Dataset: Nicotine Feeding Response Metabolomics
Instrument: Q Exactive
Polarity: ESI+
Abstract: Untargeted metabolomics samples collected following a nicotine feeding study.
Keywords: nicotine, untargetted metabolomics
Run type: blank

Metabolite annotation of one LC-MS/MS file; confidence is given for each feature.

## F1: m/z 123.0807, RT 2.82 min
56.9653:9 67.0547:3[C5H7+ (C3H4O lost)] 70.0112:1 70.0129:7 79.0181:31[C5H3O+ (C3H8 lost)] 81.0026:1 81.0701:10[C6H9+ (C2H2O lost)] 88.0233:16 95.0493:3[C6H7O+ (C2H4 lost)] 95.0856:5[C7H11+ (CO lost)] 96.0446:3 100.0245:7 118.0267:2 123.0807:100
Result: C8H11O+; most likely C8H10O as [M+H]+. No structure assigned.

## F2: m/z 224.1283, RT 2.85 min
58.0656:19[C3H8N+] 60.0812:9[C3H10N+] 79.0544:9[C6H7+] 91.0542:5[C7H7+] 93.0700:36[C7H9+] 113.9639:6 119.0494:5[C8H7O+] 121.0650:24[C8H9O+] 141.9589:5 155.9749:5 165.0548:46[C9H9O3+ (C3H9N lost)] 177.9568:5 200.9731:5 224.1283:100[precursor]
Result: The ion is C12H18NO3+.

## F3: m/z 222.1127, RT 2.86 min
58.0656:55[C3H8N+] 79.0545:10[C6H7+] 91.0542:16[C7H7+] 93.0699:20[C7H9+] 119.0494:57[C8H7O+] 121.0650:17[C8H9O+] 135.0445:12[C8H7O2+ (C4H9NO lost)] 141.9590:8 155.9749:8 163.0390:15[C9H7O3+ (C3H9N lost)] 165.0549:27[C9H9O3+ (C3H7N lost)] 178.1229:55[C11H16NO+ (CO2 lost)] 200.9731:7 222.1127:100[precursor]
Result: The ion is C12H16NO3+.

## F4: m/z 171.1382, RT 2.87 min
67.0546:25[C5H7+] 69.0702:34[C5H9+] 71.0495:74[C4H7O+] 83.0857:35[C6H11+ (C4H8O2 lost)] 88.9526:56 89.0710:42 93.0700:43[C7H9+ (C3H10O2 lost)] 97.0650:29[C6H9O+ (C4H10O lost)] 107.0856:38[C8H11+ (C2H8O2 lost)] 109.1014:40[C8H13+ (C2H6O2 lost)] 111.0806:100[C7H11O+ (C3H8O lost)] 125.0964:62[C8H13O+ (C2H6O lost)] 130.9667:70 148.9772:71
Result: C10H19O2+; most likely C10H18O2 as [M+H]+. No structure assigned.

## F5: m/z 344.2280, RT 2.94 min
89.0598:100[C4H9O2+ (piece *CCOCCO)] 90.0630:4 90.9767:2 91.8901:2 133.0862:55[C6H13O3+ (piece *CCOCCOCCO)] 134.0895:3 177.1124:11[C8H17O4+ (piece *CCOCCOCCOCCO)] 283.1747:3 327.2013:22[C14H31O8+ (NH3 lost)] 328.2043:5
Result: [M+NH4]+ of C14H30O8: heptaethylene glycol, OCCOCCOCCOCCOCCOCCOCCO. Class: Organooxygen compounds.
Structure candidates for C14H30O8 [M+NH4]+, most likely first: heptaethylene glycol, OCCOCCOCCOCCOCCOCCOCCO, p=96%; other, p=4%

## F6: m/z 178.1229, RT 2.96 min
58.0656:23[C3H8N+] 60.0448:6[C2H6NO+] 88.0217:9 91.0542:31[C7H7+ (C4H9NO lost)] 107.0703:7 119.0494:47[C8H7O+ (C3H9N lost)] 120.0529:6 121.0650:24[C8H9O+ (C3H7N lost)] 131.9744:4 133.1014:5[C10H13+ (CH3NO lost)] 136.0761:4[C8H10NO+ (C3H6 lost)] 137.0963:22[C9H13O+ (C2H3N lost)] 161.0961:7[C11H13O+ (NH3 lost)] 178.1229:100[precursor]
Result: The ion is C11H16NO+.

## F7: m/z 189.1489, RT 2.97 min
58.0656:12 67.0545:16[C5H7+] 71.0494:100[C4H7O+] 81.0700:16[C6H9+] 85.0650:21[C5H9O+] 93.0699:27[C7H9+ (C3H12O3 lost)] 107.0857:31[C8H11+ (C2H10O3 lost)] 109.1014:19[C8H13+ (C2H8O3 lost)] 111.0805:27[C7H11O+ (C3H10O2 lost)] 125.0964:16[C8H13O+ (C2H8O2 lost)] 135.1172:22[C10H15+ (3 H2O lost)] 153.0912:15 153.1274:14[C10H17O+ (2 H2O lost)] 171.1380:42[C10H19O2+ (H2O lost)]
Result: C10H21O3+; most likely C10H20O3 as [M+H]+. No structure assigned.
Structure candidates for C10H20O3 [M+H]+, most likely first: 10-Hydroxydecanoic acid, O=C(O)CCCCCCCCCO, p=6%; 2,6-Dimethyl-7-octene-2,3,6-triol, C=CC(C)(O)CCC(O)C(C)(C)O, p=4%; other, p=90%

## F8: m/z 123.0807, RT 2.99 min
56.9653:10 64.9276:1 67.0546:5[C5H7+ (C3H4O lost)] 70.0129:6 79.0181:27[C5H3O+ (C3H8 lost)] 81.0701:10[C6H9+ (C2H2O lost)] 88.0233:14 95.0492:3[C6H7O+ (C2H4 lost)] 95.0856:7[C7H11+ (CO lost)] 96.0444:3 96.0810:1 97.0284:2 100.0243:6 123.0807:100
Result: C8H11O+; most likely C8H10O as [M+H]+. No structure assigned.

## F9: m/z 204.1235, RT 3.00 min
58.0656:24 59.0735:14 71.0496:7[C4H7O+] 81.0703:13[C6H9+] 86.0964:8 90.9768:18 109.0650:100[C7H9O+ (C2H9NO3 lost)] 110.0686:16 123.0806:25 126.1283:11 127.0758:14[C7H11O2+ (C2H7NO2 lost)] 141.0914:14[C8H13O2+ (CH5NO2 lost)] 169.0861:87[C9H13O3+ (H2O + NH3 lost)] 170.0898:8
Result: The ion is C9H18NO4+.

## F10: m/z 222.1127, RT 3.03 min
58.0656:52[C3H8N+] 60.0812:7[C3H10N+] 91.0542:17[C7H7+] 93.0700:11[C7H9+] 119.0494:54[C8H7O+] 121.0649:11[C8H9O+] 135.0444:12[C8H7O2+ (C4H9NO lost)] 141.9589:8 155.9749:6 163.0392:9[C9H7O3+ (C3H9N lost)] 165.0548:20[C9H9O3+ (C3H7N lost)] 178.1228:51[C11H16NO+ (CO2 lost)] 179.1261:9 222.1125:100[precursor]
Result: The ion is C12H16NO3+.

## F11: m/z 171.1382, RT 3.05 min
67.0546:39[C5H7+] 69.0702:34[C5H9+] 71.0495:100[C4H7O+] 83.0857:32[C6H11+ (C4H8O2 lost)] 88.9526:34 89.0710:40 93.0699:49[C7H9+ (C3H10O2 lost)] 97.0648:33[C6H9O+ (C4H10O lost)] 107.0857:43[C8H11+ (C2H8O2 lost)] 109.1013:43[C8H13+ (C2H6O2 lost)] 111.0806:92[C7H11O+ (C3H8O lost)] 125.0964:62[C8H13O+ (C2H6O lost)] 130.9668:49 148.9772:63
Result: C10H19O2+; most likely C10H18O2 as [M+H]+. No structure assigned.

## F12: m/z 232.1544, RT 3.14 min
58.0656:12 71.0494:20[C4H7O+] 95.0856:27[C7H11+] 97.0649:100[C6H9O+] 99.0442:41[C5H7O2+] 101.0597:12[C5H9O2+] 109.1013:16[C8H13+] 111.0806:14[C7H11O+] 115.0756:19[C6H11O2+] 123.0808:33 133.1015:17[C10H13+ (CH9NO4 lost)] 135.1172:13[C10H15+ (CH7NO4 lost)] 137.0966:12[C9H13O+ (C2H9NO3 lost)] 157.0862:12[C8H13O3+ (C3H9NO lost)]
Result: The ion is C11H22NO4+.

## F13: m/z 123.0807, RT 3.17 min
56.9653:9 67.0546:3[C5H7+ (C3H4O lost)] 70.0129:5 79.0180:24[C5H3O+ (C3H8 lost)] 79.0543:2[C6H7+ (C2H4O lost)] 81.0700:12[C6H9+ (C2H2O lost)] 83.0604:2 88.0232:17 95.0493:2[C6H7O+ (C2H4 lost)] 95.0856:8[C7H11+ (CO lost)] 96.0443:3 100.0243:4 105.0702:2[C8H9+ (H2O lost)] 123.0806:100
Result: C8H11O+; most likely C8H10O as [M+H]+. No structure assigned.

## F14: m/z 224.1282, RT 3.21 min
58.0656:14[C3H8N+] 60.0812:6[C3H10N+] 79.0544:14[C6H7+] 91.0543:5[C7H7+] 93.0699:33[C7H9+] 113.0598:5[C6H9O2+] 113.9639:5 121.0650:20[C8H9O+] 123.0806:5 141.9589:6 165.0548:44[C9H9O3+ (C3H9N lost)] 165.0911:6[C10H13O2+ (C2H5NO lost)] 166.0581:5 224.1282:100[precursor]
Result: The ion is C12H18NO3+.

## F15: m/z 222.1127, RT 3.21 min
58.0656:52[C3H8N+] 60.0812:7[C3H10N+] 79.0544:7[C6H7+] 91.0543:18[C7H7+] 93.0699:24[C7H9+] 119.0494:55[C8H7O+] 121.0650:18[C8H9O+] 135.0445:13[C8H7O2+ (C4H9NO lost)] 141.9589:7 163.0389:11[C9H7O3+ (C3H9N lost)] 165.0549:29[C9H9O3+ (C3H7N lost)] 178.1229:44[C11H16NO+ (CO2 lost)] 179.1264:8 222.1126:100[precursor]
Result: The ion is C12H16NO3+.

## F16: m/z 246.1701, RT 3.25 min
64.9778:30 90.9767:19 97.0649:22[C6H9O+] 101.0598:40[C5H9O2+] 109.0650:95[C7H9O+] 113.0598:21[C6H9O2+] 123.0806:37 124.0872:39 135.0808:22[C9H11O+] 147.1172:46[C11H15+ (CH9NO4 lost)] 151.1119:29[C10H15O+ (C2H9NO3 lost)] 169.0860:100[C9H13O3+ (C3H11NO lost)] 193.1226:54[C12H17O2+ (2 H2O + NH3 lost)] 211.1331:54[C12H19O3+ (H2O + NH3 lost)]
Result: C12H24NO4+; most likely C12H20O4 as [M+NH4]+. No structure assigned.

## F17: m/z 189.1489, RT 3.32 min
67.0545:11[C5H7+] 69.0702:9[C5H9+] 71.0494:100[C4H7O+] 81.0700:11[C6H9+] 83.0857:10[C6H11+] 85.0650:27[C5H9O+] 93.0700:17[C7H9+ (C3H12O3 lost)] 107.0857:13[C8H11+ (C2H10O3 lost)] 109.1014:13[C8H13+ (C2H8O3 lost)] 111.0805:19[C7H11O+ (C3H10O2 lost)] 125.0963:14[C8H13O+ (C2H8O2 lost)] 135.1172:16[C10H15+ (3 H2O lost)] 153.0911:8 171.1382:39[C10H19O2+ (H2O lost)]
Result: C10H21O3+; most likely C10H20O3 as [M+H]+. No structure assigned.
Structure candidates for C10H20O3 [M+H]+, most likely first: 10-Hydroxydecanoic acid, O=C(O)CCCCCCCCCO, p=6%; 2,6-Dimethyl-7-octene-2,3,6-triol, C=CC(C)(O)CCC(O)C(C)(C)O, p=4%; other, p=90%

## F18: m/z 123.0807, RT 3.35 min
56.9653:6 67.0546:3[C5H7+ (C3H4O lost)] 70.0128:4 79.0180:19[C5H3O+ (C3H8 lost)] 79.0543:2[C6H7+ (C2H4O lost)] 81.0700:14[C6H9+ (C2H2O lost)] 88.0232:14 91.0274:1 93.0698:1[C7H9+ (CH2O lost)] 95.0491:1[C6H7O+ (C2H4 lost)] 95.0856:7[C7H11+ (CO lost)] 96.0443:2 100.0245:4 123.0806:100
Result: C8H11O+; most likely C8H10O as [M+H]+. No structure assigned.

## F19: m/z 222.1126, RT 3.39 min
58.0656:60[C3H8N+] 79.0544:7[C6H7+] 91.0542:21[C7H7+] 93.0700:14[C7H9+] 119.0494:57[C8H7O+] 120.0526:7 121.0649:12[C8H9O+] 123.0806:7 135.0444:15[C8H7O2+ (C4H9NO lost)] 163.0393:8[C9H7O3+ (C3H9N lost)] 165.0548:27[C9H9O3+ (C3H7N lost)] 178.1229:48[C11H16NO+ (CO2 lost)] 179.1264:9 222.1125:100[precursor]
Result: The ion is C12H16NO3+.

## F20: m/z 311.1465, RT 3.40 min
89.0600:10[C4H9O2+] 90.9767:17 106.9506:9 123.0418:37[C5H8NaO2+] 123.0804:9 139.0758:10[C8H11O2+] 149.0237:38[C8H5O3+] 181.0839:28[C8H14NaO3+] 223.0944:13[C10H16NaO4+ (C4H8O2 lost)] 237.1095:21[C11H18NaO4+ (C3H6O2 lost)] 248.9010:10 253.0869:9 278.3172:9 311.1469:100[precursor]
Result: The ion is C14H24NaO6+.

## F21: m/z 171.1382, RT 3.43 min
55.0547:21[C4H7+] 67.0546:37[C5H7+] 69.0702:22[C5H9+] 71.0494:39[C4H7O+] 83.0857:33[C6H11+ (C4H8O2 lost)] 88.9526:28 93.0700:42[C7H9+ (C3H10O2 lost)] 97.0649:29[C6H9O+ (C4H10O lost)] 107.0857:32[C8H11+ (C2H8O2 lost)] 109.1014:54[C8H13+ (C2H6O2 lost)] 111.0806:100[C7H11O+ (C3H8O lost)] 125.0964:58[C8H13O+ (C2H6O lost)] 130.9667:23 148.9772:30
Result: The ion is C10H19O2+.

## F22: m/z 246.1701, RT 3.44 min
64.9778:25 101.0598:46[C5H9O2+] 107.0856:23[C8H11+] 109.0650:100[C7H9O+] 113.0598:21[C6H9O2+] 119.0858:21[C9H11+] 123.0807:32 123.1170:31[C9H15+] 124.0872:44 147.1172:48[C11H15+ (CH9NO4 lost)] 151.1119:25[C10H15O+ (C2H9NO3 lost)] 169.0860:87[C9H13O3+ (C3H11NO lost)] 193.1227:69[C12H17O2+ (2 H2O + NH3 lost)] 211.1333:63[C12H19O3+ (H2O + NH3 lost)]
Result: C12H24NO4+; most likely C12H20O4 as [M+NH4]+. No structure assigned.

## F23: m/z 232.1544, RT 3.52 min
71.0494:12[C4H7O+] 95.0856:20[C7H11+] 97.0649:100[C6H9O+] 99.0441:30[C5H7O2+] 99.0805:12[C6H11O+] 101.0599:16[C5H9O2+] 109.1015:16[C8H13+] 111.0807:11[C7H11O+] 115.0756:13[C6H11O2+] 123.0807:31 133.1015:9[C10H13+ (CH9NO4 lost)] 135.1172:11[C10H15+ (CH7NO4 lost)] 137.0966:10[C9H13O+ (C2H9NO3 lost)] 179.1068:10[C11H15O2+ (2 H2O + NH3 lost)]
Result: The ion is C11H22NO4+.

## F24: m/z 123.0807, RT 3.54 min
56.9653:6 64.9277:1 67.0546:4[C5H7+ (C3H4O lost)] 70.0129:4 79.0181:21[C5H3O+ (C3H8 lost)] 81.0700:6[C6H9+ (C2H2O lost)] 83.0606:2 88.0232:12 95.0855:5[C7H11+ (CO lost)] 96.0443:1 100.0244:2 102.0339:1 105.0698:1[C8H9+ (H2O lost)] 123.0806:100
Result: C8H11O+; most likely C8H10O as [M+H]+. No structure assigned.

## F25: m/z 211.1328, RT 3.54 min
80.9480:38 93.0699:40[C7H9+] 97.0649:57[C6H9O+] 107.0856:59[C8H11+] 109.0650:77[C7H9O+] 111.0806:43[C7H11O+] 123.0807:40 135.0807:30[C9H11O+ (C3H8O2 lost)] 147.1171:38[C11H15+ (CH2O2 + H2O lost)] 151.1118:100[C10H15O+ (C2H4O2 lost)] 153.0910:44[C9H13O2+ (C3H6O lost)] 193.1231:38[C12H17O2+ (H2O lost)] 195.1388:32 211.1313:48[precursor]
Result: The ion is C12H19O3+.

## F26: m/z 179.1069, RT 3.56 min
55.0547:29[C4H7+] 89.0597:100 91.0544:23[C7H7+ (C4H8O2 lost)] 101.0960:35 107.0704:65 111.9684:40 119.0494:26[C8H7O+ (C3H8O lost)] 121.0650:88[C8H9O+ (C3H6O lost)] 121.1014:26[C9H13+ (C2H2O2 lost)] 123.0807:95 135.1171:32[C10H15+ (CO2 lost)] 137.0964:81[C9H13O+ (C2H2O lost)] 163.1328:42 179.1071:37[precursor]
Result: The ion is C11H15O2+.

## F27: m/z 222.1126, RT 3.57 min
58.0656:55[C3H8N+] 91.0542:24[C7H7+] 93.0699:20[C7H9+] 113.9638:11 119.0493:57[C8H7O+] 121.0650:16[C8H9O+] 123.0805:8 135.0444:15[C8H7O2+ (C4H9NO lost)] 141.9589:7 163.0390:9[C9H7O3+ (C3H9N lost)] 165.0547:24[C9H9O3+ (C3H7N lost)] 178.1228:49[C11H16NO+ (CO2 lost)] 179.1262:7 222.1125:100[precursor]
Result: The ion is C12H16NO3+.

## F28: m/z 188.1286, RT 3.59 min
69.0703:19[C5H9+] 71.0495:31[C4H7O+] 81.0701:11[C6H9+] 83.0857:21[C6H11+] 85.0649:12[C5H9O+] 93.0700:19[C7H9+ (C2H9NO3 lost)] 95.0856:12[C7H11+ (C2H7NO3 lost)] 107.0856:21[C8H11+ (CH7NO3 lost)] 109.1014:15[C8H13+ (CH5NO3 lost)] 111.0807:100[C7H11O+ (C2H7NO2 lost)] 125.0964:79[C8H13O+ (CH5NO2 lost)] 127.1120:21[C8H15O+ (CH3NO2 lost)] 153.0911:53[C9H13O2+ (H2O + NH3 lost)] 171.1018:21[C9H15O3+ (NH3 lost)]
Result: C9H18NO3+; most likely C9H14O3 as [M+NH4]+. No structure assigned. Class: Lactones.
Structure candidates for C9H14O3 [M+NH4]+, most likely first: 5-acetyl-4,4,5-trimethyloxolan-2-one, CC(=O)C1(C)OC(=O)CC1(C)C, p=6%; 7-acetyl-7-methyloxepan-2-one, CC(=O)C1(C)CCCCC(=O)O1, p=4%; other, p=90%

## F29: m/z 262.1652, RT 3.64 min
57.0340:27[C3H5O+] 80.9480:24 81.0700:20[C6H9+] 90.9767:37 95.0855:30[C7H11+] 97.0648:29[C6H9O+] 99.0805:100[C6H11O+] 101.0598:23[C5H9O2+] 109.0649:22[C7H9O+] 113.0598:50[C6H9O2+] 121.1014:22[C9H13+] 127.0757:82[C7H11O2+] 167.1070:30[C10H15O2+ (C2H9NO3 lost)] 227.1283:31[C12H19O4+ (H2O + NH3 lost)]
Result: The ion is C12H24NO5+.

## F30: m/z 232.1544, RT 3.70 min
67.0546:7[C5H7+] 69.0702:8[C5H9+] 79.0545:9[C6H7+] 95.0855:30[C7H11+] 97.0649:100[C6H9O+] 98.0681:7 99.0441:28[C5H7O2+] 99.0805:10[C6H11O+] 101.0599:16[C5H9O2+] 109.1014:15[C8H13+] 115.0756:7[C6H11O2+] 123.0807:23 137.0967:10[C9H13O+ (C2H9NO3 lost)] 179.1070:8[C11H15O2+ (2 H2O + NH3 lost)]
Result: The ion is C11H22NO4+.
